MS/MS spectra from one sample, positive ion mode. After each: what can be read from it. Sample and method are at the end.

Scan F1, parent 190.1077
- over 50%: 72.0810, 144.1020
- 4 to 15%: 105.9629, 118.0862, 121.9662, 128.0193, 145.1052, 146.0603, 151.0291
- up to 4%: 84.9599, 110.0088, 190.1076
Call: Ion formula C8H16NO4+; adduct and structure open. Likely class: Carboxylic acids and derivatives. Eluted at 1.8 min.
Peak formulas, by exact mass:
190.1076 precursor
144.1020 C7H14NO2+
118.0862 C5H12NO2+
72.0810 C4H10N+

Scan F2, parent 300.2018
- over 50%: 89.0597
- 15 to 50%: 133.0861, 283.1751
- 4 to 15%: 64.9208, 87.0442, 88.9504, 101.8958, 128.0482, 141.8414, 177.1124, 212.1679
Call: Hexaethylene glycol, OCCOCCOCCOCCOCCOCCO; C12H26O7, [M+NH4]+. No standard was run. Likely class: Organooxygen compounds. Eluted at 1.9 min.
Structure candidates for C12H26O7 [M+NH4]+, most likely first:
Hexaethylene glycol, OCCOCCOCCOCCOCCOCCO (92%)
none of these (8%)
Peak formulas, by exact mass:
283.1751 C12H27O7+
133.0861 C6H13O3+ (*CCOCCOCCO)
89.0597 C4H9O2+ (*CCOCCO)
87.0442 C4H7O2+

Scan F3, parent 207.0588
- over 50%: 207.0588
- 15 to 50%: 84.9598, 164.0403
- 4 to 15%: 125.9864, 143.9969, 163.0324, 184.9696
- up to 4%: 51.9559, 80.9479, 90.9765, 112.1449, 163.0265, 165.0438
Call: Unknown. Eluted at 2.0 min.

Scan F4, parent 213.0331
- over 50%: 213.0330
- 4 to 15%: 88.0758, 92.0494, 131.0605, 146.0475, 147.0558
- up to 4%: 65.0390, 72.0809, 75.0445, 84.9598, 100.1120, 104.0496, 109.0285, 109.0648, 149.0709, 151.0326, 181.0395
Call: Likely formula C8H8N2O3S ([M+H]+, ion C8H9N2O3S+). Eluted at 2.1 min.
Structure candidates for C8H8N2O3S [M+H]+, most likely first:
1-methylbenzimidazole-2-sulfonic acid, Cn1c(S(=O)(=O)O)nc2ccccc21 (27%)
6-methyl-1H-benzimidazole-2-sulfonic acid, Cc1ccc2nc(S(=O)(=O)O)[nH]c2c1 (12%)
none of these (61%)
Peak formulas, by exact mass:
213.0330 precursor
151.0326 C7H7N2S+
149.0709 C8H9N2O+
147.0558 C8H7N2O+
146.0475 C8H6N2O+•
131.0605 C8H7N2+
109.0648 C7H9O+
109.0285 C6H5O2+
104.0496 C7H6N+
92.0494 C6H6N+
65.0390 C5H5+

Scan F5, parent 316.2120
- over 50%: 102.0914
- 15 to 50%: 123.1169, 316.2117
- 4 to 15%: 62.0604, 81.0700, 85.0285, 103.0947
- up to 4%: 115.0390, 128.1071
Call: Likely formula C16H29NO5 ([M+H]+, ion C16H30NO5+). Eluted at 2.1 min.
Structure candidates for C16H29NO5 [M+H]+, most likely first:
COC(=O)CCC(=O)OCCN1C(C)(C)CC(O)CC1(C)C (11%)
CC1(C)CC(OC(=O)CCCC(=O)O)CC(C)(C)N1CCO (in silico) (3%)
COC(=O)CCC(=O)OC1CC(C)(C)N(CCO)C(C)(C)C1 (in silico) (3%)
none of these (83%)
Peak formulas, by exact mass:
316.2117 precursor
123.1169 C9H15+
102.0914 C5H12NO+
85.0285 C4H5O2+
81.0700 C6H9+
62.0604 C2H8NO+

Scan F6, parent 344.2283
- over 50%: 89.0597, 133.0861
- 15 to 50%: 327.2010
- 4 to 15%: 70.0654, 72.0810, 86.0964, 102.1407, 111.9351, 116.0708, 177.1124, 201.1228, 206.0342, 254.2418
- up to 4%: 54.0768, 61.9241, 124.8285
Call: heptaethylene glycol, OCCOCCOCCOCCOCCOCCOCCO; C14H30O8, [M+NH4]+. No standard was run. Likely class: Organooxygen compounds. Eluted at 2.2 min.
Structure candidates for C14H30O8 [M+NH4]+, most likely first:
heptaethylene glycol, OCCOCCOCCOCCOCCOCCOCCO (92%)
none of these (8%)
Peak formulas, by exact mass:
327.2010 C14H31O8+
177.1124 C8H17O4+ (*CCOCCOCCOCCO)
133.0861 C6H13O3+ (*CCOCCOCCO)
89.0597 C4H9O2+ (*CCOCCO)

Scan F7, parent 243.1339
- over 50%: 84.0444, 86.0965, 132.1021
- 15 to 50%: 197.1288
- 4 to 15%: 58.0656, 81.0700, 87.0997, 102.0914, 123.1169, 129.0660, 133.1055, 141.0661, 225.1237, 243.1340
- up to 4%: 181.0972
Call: Level 3: related to the [M+H]+ ion of Pyroglutamylvaline, CC(C)C(NC(=O)C1CCC(=O)N1)C(=O)O, with +CH2 (+14.0157 Da). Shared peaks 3, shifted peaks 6. Likely C11H18N2O4, observed as [M+H]+. Treat the relationship as a lead only. Eluted at 2.3 min.
Peak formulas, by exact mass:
243.1340 precursor
225.1237 C11H17N2O3+
197.1288 C10H17N2O2+
132.1021 C6H14NO2+
129.0660 C5H9N2O2+
86.0965 C5H12N+
84.0444 C4H6NO+

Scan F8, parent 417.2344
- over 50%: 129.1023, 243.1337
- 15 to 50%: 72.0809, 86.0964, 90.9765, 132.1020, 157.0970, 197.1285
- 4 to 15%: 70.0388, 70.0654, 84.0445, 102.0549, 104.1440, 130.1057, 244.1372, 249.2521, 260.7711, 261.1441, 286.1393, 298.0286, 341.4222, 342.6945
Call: Likely formula C18H32N4O7 ([M+H]+, ion C18H33N4O7+). Eluted at 2.5 min.
Structure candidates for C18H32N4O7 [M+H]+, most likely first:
CC(C)CC(NC(=O)C(CCC(=O)O)NC(=O)C(NC(=O)CN)C(C)C)C(=O)O (in silico) (9%)
CCC(C)C(NC(=O)C(CCC(=O)O)NC(=O)C(NC(=O)CN)C(C)C)C(=O)O (in silico) (3%)
none of these (88%)
Peak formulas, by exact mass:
286.1393 C12H20N3O5+
261.1441 C11H21N2O5+
243.1337 C11H19N2O4+
197.1285 C10H17N2O2+
157.0970 C7H13N2O2+
132.1020 C6H14NO2+
129.1023 C6H13N2O+
102.0549 C4H8NO2+
86.0964 C5H12N+
84.0445 C4H6NO+
72.0809 C4H10N+
70.0654 C4H8N+

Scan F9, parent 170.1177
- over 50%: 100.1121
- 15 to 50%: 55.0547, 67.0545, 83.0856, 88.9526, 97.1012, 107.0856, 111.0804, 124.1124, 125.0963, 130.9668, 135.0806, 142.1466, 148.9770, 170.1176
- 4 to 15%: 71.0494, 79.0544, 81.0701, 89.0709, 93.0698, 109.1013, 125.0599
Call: Ion formula C9H16NO2+; adduct and structure open. Eluted at 2.5 min.
Peak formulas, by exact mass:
170.1176 precursor
135.0806 C9H11O+
125.0963 C8H13O+
125.0599 C7H9O2+
124.1124 C8H14N+
111.0804 C7H11O+
109.1013 C8H13+
107.0856 C8H11+
100.1121 C6H14N+
97.1012 C7H13+
93.0698 C7H9+
83.0856 C6H11+
81.0701 C6H9+
79.0544 C6H7+
71.0494 C4H7O+
67.0545 C5H7+
55.0547 C4H7+

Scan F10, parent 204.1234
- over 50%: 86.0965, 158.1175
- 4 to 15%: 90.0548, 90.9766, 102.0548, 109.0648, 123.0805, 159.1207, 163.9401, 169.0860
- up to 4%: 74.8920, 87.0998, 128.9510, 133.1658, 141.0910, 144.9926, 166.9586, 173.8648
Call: Ion formula C9H18NO4+; adduct and structure open. Likely class: Carboxylic acids and derivatives. Eluted at 2.5 min.
Peak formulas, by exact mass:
169.0860 C9H13O3+
158.1175 C8H16NO2+
123.0805 C8H11O+
109.0648 C7H9O+
102.0548 C4H8NO2+
90.0548 C3H8NO2+
86.0965 C5H12N+

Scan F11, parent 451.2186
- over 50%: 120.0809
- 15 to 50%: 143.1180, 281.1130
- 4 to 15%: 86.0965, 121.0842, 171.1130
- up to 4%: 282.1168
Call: Likely formula C21H30N4O7 ([M+H]+, ion C21H31N4O7+). Likely class: Polypeptides. Eluted at 2.8 min.
Peak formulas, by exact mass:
281.1130 C13H17N2O5+
171.1130 C8H15N2O2+
143.1180 C7H15N2O+
120.0809 C8H10N+
86.0965 C5H12N+

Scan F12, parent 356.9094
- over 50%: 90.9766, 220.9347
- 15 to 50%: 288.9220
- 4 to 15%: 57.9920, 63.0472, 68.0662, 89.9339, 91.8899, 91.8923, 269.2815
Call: Unknown. Eluted at 3.0 min.

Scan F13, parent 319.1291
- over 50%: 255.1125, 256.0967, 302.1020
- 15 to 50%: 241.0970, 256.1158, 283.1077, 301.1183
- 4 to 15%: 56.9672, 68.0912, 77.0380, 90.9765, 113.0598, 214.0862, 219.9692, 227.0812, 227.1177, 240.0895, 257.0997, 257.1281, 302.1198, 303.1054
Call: Likely formula C16H18N2O5 ([M+H]+, ion C16H19N2O5+). Eluted at 3.0 min.
Structure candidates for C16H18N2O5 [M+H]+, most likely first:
C=CC1=C(C)C(=O)NC1=CC1(O)NC(=O)C(CCC(=O)O)=C1C (16%)
C=CC1=C(C)C(=O)NC1(O)C=C1NC(=O)C(CCC(=O)O)=C1C (15%)
C=CC1=C(C)C(O)(C=C2NC(=O)C(CCC(=O)O)=C2C)NC1=O (12%)
C=CC1=C(C)C(=CC2(O)NC(=O)C(CCC(=O)O)=C2C)NC1=O (12%)
none of these (45%)
Peak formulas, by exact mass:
302.1020 C16H16NO5+
301.1183 C16H17N2O4+
283.1077 C16H15N2O3+
257.1281 C15H17N2O2+
256.0967 C15H14NO3+
255.1125 C15H15N2O2+
241.0970 C14H13N2O2+
227.1177 C14H15N2O+
227.0812 C13H11N2O2+
214.0862 C13H12NO2+
113.0598 C6H9O2+
77.0380 C6H5+

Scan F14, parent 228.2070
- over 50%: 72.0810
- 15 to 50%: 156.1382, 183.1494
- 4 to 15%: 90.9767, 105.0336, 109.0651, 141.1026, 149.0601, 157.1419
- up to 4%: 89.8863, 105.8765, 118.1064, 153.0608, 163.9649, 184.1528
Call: Ion formula C12H26N3O+; adduct and structure open. Eluted at 3.2 min.
Peak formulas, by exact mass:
183.1494 C10H19N2O+
156.1382 C9H18NO+
141.1026 C7H13N2O+
109.0651 C7H9O+
105.0336 C7H5O+
72.0810 C4H10N+

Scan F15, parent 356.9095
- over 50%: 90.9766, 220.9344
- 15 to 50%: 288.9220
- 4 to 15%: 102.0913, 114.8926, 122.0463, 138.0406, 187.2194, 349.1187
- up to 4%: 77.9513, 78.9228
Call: Unassigned. Eluted at 3.3 min.

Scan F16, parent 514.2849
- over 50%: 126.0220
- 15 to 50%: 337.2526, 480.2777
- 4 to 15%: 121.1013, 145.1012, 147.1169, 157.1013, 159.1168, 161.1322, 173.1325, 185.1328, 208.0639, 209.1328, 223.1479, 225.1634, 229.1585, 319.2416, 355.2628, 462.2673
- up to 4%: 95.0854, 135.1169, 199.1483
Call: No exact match. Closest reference: taurohyocholic acid, CC(CCC(=O)NCCS(=O)(=O)O)C1CCC2C3C(O)C(O)C4CC(O)CCC4(C)C3CCC12C ([M+H-H2O]+ 498.2884), shifted by +15.9949 (+O). (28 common, 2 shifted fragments) That gives C26H44NO7S+. Suggests an extra oxygen (hydroxylated or oxidized form). The scaffold is a hypothesis. Eluted at 3.4 min.
Peak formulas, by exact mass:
355.2628 C24H35O2+
337.2526 C24H33O+
319.2416 C24H31+
229.1585 C16H21O+
208.0639 C7H14NO4S+
199.1483 C15H19+
185.1328 C14H17+
173.1325 C13H17+
161.1322 C12H17+
159.1168 C12H15+
147.1169 C11H15+
145.1012 C11H13+
135.1169 C10H15+
126.0220 C2H8NO3S+
121.1013 C9H13+
95.0854 C7H11+

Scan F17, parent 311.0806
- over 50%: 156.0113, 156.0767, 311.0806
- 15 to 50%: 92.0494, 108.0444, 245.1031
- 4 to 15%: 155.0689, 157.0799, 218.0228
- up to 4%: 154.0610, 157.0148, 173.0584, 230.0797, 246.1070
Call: Level 2: Sulfadimethoxine | C12H14N4O4S | [M+H]+ | COc1cc(NS(=O)(=O)c2ccc(N)cc2)nc(OC)n1 Alternative with the same formula: Sulfadoxine (COc1ncnc(NS(=O)(=O)c2ccc(N)cc2)c1OC). Eluted at 3.4 min.
Peak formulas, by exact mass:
311.0806 precursor
245.1031 C12H13N4O2+
218.0228 C6H8N3O4S+
156.0767 C6H10N3O2+
156.0113 C6H6NO2S+
154.0610 C6H8N3O2+
108.0444 C6H6NO+
92.0494 C6H6N+

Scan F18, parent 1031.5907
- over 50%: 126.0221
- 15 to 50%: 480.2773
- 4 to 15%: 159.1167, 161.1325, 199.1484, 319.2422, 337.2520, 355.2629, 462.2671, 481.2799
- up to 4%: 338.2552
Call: Ion formula C52H91N2O14S2+; adduct and structure open. Likely class: Steroids and steroid derivatives. Eluted at 3.4 min.
Structure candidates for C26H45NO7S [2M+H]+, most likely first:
taurohyocholic acid, CC(CCC(=O)NCCS(=O)(=O)O)C1CCC2C3C(O)C(O)C4CC(O)CCC4(C)C3CCC12C (30%)
none of these (70%)
Peak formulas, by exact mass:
480.2773 C26H42NO5S+
462.2671 C26H40NO4S+
355.2629 C24H35O2+
199.1484 C15H19+
161.1325 C12H17+
159.1167 C12H15+
126.0221 C2H8NO3S+

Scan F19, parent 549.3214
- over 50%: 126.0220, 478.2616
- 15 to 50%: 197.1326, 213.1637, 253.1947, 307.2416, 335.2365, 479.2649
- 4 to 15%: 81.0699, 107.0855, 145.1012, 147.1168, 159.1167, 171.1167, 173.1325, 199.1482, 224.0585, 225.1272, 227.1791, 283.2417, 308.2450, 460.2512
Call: Likely formula C26H45NO8S ([M+NH4]+, ion C26H49N2O8S+). Likely class: Steroids and steroid derivatives. Eluted at 3.4 min.
Structure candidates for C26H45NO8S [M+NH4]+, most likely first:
CC(CC(O)C(=O)NCCS(=O)(=O)O)C1CCC2C3C(O)CC4CC(O)CCC4(C)C3CC(O)C12C (11%)
CC(CC(O)C(=O)NCCS(=O)(=O)O)C1CC(O)C2C3C(O)CC4CC(O)CCC4(C)C3CCC12C (3%)
none of these (86%)
Peak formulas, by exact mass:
478.2616 C26H40NO5S+
460.2512 C26H38NO4S+
283.2417 C21H31+
253.1947 C19H25+
227.1791 C17H23+
224.0585 C7H14NO5S+
213.1637 C16H21+
199.1482 C15H19+
197.1326 C15H17+
173.1325 C13H17+
171.1167 C13H15+
159.1167 C12H15+
147.1168 C11H15+
145.1012 C11H13+
126.0220 C2H8NO3S+
107.0855 C8H11+
81.0699 C6H9+

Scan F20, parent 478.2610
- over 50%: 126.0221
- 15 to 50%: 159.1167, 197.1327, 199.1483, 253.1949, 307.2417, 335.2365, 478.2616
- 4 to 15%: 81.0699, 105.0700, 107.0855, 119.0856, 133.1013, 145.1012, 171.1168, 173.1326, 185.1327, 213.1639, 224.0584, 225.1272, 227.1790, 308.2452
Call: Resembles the [M+H-H2O]+ spectrum of (((3a,23R)-3,23-dihydroxy-24-oxocholan-24-yl)amino)ethanesulfonic acid (CC(CC(O)C(=O)NCCS(=O)(=O)O)C1CCC2C3CCC4CC(O)CCC4(C)C3CCC12C, m/z 482.2935); the precursor differs by -H4. (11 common, 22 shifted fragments) That gives C26H40NO5S+. Treat the relationship as a lead only. Possibly an in-source product of F19. Eluted at 3.4 min.
Peak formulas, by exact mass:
478.2616 precursor
335.2365 C24H31O+
307.2417 C23H31+
253.1949 C19H25+
225.1272 C16H17O+
224.0584 C7H14NO5S+
213.1639 C16H21+
199.1483 C15H19+
197.1327 C15H17+
185.1327 C14H17+
173.1326 C13H17+
171.1168 C13H15+
159.1167 C12H15+
145.1012 C11H13+
133.1013 C10H13+
126.0221 C2H8NO3S+
119.0856 C9H11+
107.0855 C8H11+
105.0700 C8H9+

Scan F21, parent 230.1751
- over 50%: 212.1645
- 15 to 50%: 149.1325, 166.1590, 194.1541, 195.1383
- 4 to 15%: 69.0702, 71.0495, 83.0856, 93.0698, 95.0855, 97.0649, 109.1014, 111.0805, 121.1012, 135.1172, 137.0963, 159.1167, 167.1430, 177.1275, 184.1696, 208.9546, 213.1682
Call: Likely formula C12H23NO3 ([M+H]+, ion C12H24NO3+). Likely class: Fatty Acyls. Eluted at 3.5 min.
Structure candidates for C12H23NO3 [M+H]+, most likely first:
12-amino-12-oxododecanoic acid, NC(=O)CCCCCCCCCCC(=O)O (in silico) (21%)
none of these (79%)
Peak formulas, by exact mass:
212.1645 C12H22NO2+
195.1383 C12H19O2+
194.1541 C12H20NO+
184.1696 C11H22NO+
177.1275 C12H17O+
167.1430 C11H19O+
166.1590 C11H20N+
159.1167 C12H15+
149.1325 C11H17+
137.0963 C9H13O+
135.1172 C10H15+
121.1012 C9H13+
111.0805 C7H11O+
109.1014 C8H13+
97.0649 C6H9O+
95.0855 C7H11+
93.0698 C7H9+
83.0856 C6H11+
71.0495 C4H7O+
69.0702 C5H9+

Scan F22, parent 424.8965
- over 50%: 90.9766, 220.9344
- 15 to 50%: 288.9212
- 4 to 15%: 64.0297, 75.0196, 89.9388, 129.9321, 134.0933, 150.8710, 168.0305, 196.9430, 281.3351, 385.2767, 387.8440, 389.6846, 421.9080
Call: Not annotated. Eluted at 3.6 min.

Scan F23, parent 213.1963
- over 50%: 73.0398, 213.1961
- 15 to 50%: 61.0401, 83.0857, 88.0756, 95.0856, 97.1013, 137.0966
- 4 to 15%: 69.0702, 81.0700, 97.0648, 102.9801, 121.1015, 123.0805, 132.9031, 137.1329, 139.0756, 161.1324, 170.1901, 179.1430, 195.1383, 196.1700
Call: Likely formula C12H24N2O ([M+H]+, ion C12H25N2O+). Eluted at 3.7 min.
Peak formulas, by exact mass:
213.1961 precursor
196.1700 C12H22NO+
170.1901 C11H24N+
137.1329 C10H17+
121.1015 C9H13+
97.1013 C7H13+
97.0648 C6H9O+
95.0856 C7H11+
88.0756 C4H10NO+
83.0857 C6H11+
81.0700 C6H9+
73.0398 C2H5N2O+
69.0702 C5H9+

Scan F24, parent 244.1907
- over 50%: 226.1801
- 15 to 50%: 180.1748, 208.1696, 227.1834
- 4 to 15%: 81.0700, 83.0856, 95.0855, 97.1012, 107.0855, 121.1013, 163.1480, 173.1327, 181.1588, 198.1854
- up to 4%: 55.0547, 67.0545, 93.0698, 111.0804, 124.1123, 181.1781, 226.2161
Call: Likely formula C13H25NO3 ([M+H]+, ion C13H26NO3+). Likely class: Fatty Acyls. Eluted at 3.8 min.
Structure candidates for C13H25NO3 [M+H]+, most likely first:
13-amino-13-oxotridecanoic acid, NC(=O)CCCCCCCCCCCC(=O)O (in silico) (21%)
none of these (79%)
Peak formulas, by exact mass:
226.1801 C13H24NO2+
208.1696 C13H22NO+
198.1854 C12H24NO+
181.1588 C12H21O+
180.1748 C12H22N+
173.1327 C13H17+
163.1480 C12H19+
121.1013 C9H13+
107.0855 C8H11+
97.1012 C7H13+
95.0855 C7H11+
83.0856 C6H11+
81.0700 C6H9+

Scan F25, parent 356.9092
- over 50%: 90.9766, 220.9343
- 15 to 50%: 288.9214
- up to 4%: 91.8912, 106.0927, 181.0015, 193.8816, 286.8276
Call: Unassigned. Eluted at 3.9 min.

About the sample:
Sample origin: Mus sp.
Acquired on: Q Exactive
Preparation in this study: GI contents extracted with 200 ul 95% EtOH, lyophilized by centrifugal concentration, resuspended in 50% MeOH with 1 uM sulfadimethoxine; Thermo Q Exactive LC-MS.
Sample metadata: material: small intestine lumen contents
Project: Mice GI lumen contents
Keywords: Metabolomics, Mice, Mice GI contents
MassIVE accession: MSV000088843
